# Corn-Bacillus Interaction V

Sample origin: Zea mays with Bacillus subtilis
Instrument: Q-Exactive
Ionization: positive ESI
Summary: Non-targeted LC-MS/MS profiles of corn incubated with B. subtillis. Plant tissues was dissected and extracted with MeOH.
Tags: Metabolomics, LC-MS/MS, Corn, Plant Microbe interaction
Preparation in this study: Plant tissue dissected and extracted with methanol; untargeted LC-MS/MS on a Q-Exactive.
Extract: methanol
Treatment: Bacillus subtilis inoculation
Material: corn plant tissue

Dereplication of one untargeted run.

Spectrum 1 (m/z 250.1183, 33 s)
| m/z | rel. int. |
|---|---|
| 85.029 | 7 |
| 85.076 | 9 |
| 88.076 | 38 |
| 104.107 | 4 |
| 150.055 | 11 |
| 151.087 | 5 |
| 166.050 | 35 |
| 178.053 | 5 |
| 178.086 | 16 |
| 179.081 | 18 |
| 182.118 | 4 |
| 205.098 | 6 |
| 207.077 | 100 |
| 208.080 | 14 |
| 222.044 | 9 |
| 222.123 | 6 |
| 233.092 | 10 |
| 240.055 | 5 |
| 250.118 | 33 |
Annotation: Ion formula probably C12H16N3O3+. (p = 0.56).
Fragment ions: 85.029: C4H5O2+; 85.076: C4H9N2+; 88.076: C4H10NO+; 150.055: C8H8NO2+; 151.087: C8H11N2O+; 166.050: C8H8NO3+; 178.086: C10H12NO2+; 179.081: C9H11N2O2+; 182.118: C10H16NO2+; 205.098: C11H13N2O2+; 207.077: C10H11N2O3+; 222.123: C11H16N3O2+; 233.092: C12H13N2O3+; 250.118: precursor

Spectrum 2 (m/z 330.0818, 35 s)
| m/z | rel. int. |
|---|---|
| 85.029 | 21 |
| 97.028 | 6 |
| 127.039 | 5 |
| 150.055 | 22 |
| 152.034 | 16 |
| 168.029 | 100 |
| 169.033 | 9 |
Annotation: The ion is C13H16NO9+. (p = 0.97).
Fragment ions: 85.029: C4H5O2+; 97.028: C5H5O2+; 127.039: C6H7O3+; 150.055: C8H8NO2+; 152.034: C7H6NO3+; 168.029: C7H6NO4+

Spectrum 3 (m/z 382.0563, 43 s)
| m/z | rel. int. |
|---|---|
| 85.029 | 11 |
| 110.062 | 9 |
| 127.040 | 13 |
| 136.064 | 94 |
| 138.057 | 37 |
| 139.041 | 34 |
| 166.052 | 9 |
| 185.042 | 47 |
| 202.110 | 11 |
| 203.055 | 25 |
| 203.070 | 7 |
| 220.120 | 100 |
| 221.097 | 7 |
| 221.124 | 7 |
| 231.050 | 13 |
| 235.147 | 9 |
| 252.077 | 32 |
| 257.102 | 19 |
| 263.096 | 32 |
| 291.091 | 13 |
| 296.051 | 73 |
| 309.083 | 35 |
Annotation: No annotation.

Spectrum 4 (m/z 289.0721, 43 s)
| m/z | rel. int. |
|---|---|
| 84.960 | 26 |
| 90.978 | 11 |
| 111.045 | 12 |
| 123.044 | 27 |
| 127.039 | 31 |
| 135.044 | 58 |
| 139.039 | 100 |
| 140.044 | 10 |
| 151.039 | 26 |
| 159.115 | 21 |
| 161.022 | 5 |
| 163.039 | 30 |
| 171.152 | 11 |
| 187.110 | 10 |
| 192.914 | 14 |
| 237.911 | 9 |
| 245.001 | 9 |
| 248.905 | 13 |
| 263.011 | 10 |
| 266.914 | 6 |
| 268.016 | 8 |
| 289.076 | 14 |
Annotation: Ion C15H13O6+, likely [M+H]+ of C15H12O6; structure open. (p = 0.93).
Fragment ions: 123.044: C7H7O2+; 127.039: C6H7O3+; 135.044: C8H7O2+; 139.039: C7H7O3+; 151.039: C8H7O3+; 163.039: C9H7O3+
Chance of each structure for C15H12O6 [M+H]+: 2-(2,6-dihydroxyphenyl)-5,7-dihydroxy-4H-chromen-3-one, O=C1Cc2c(O)cc(O)cc2OC1c1c(O)cccc1O, p=0.10; 2-(3,4-dihydroxyphenyl)-4H-chromene-3,5,7-triol, OC1=C(c2ccc(O)c(O)c2)Oc2cc(O)cc(O)c2C1, p=0.05; Oc1ccc2c(c1)OC1c3c(O)cc(O)cc3OC2C1O, p=0.05; not listed, p=0.80

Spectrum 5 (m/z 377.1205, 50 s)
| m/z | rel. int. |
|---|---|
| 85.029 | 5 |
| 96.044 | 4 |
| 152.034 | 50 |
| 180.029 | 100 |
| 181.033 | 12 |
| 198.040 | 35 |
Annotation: Ion C14H21N2O10+, likely [M+NH4]+ of C14H17NO10; structure open. (p = 0.91).
Fragment ions: 85.029: C4H5O2+; 96.044: C5H6NO+; 152.034: C7H6NO3+; 180.029: C8H6NO4+; 198.040: C8H8NO5+
Chance of each structure for C14H17NO10 [M+NH4]+: TRIBOA-glucoside, O=C1C(OC2OC(CO)C(O)C(O)C2O)Oc2cc(O)ccc2N1O, p=0.38; Triglochinin, N#CC(OC1OC(CO)C(O)C(O)C1O)=C(C=CC(=O)O)CC(=O)O, p=0.03; not listed, p=0.59
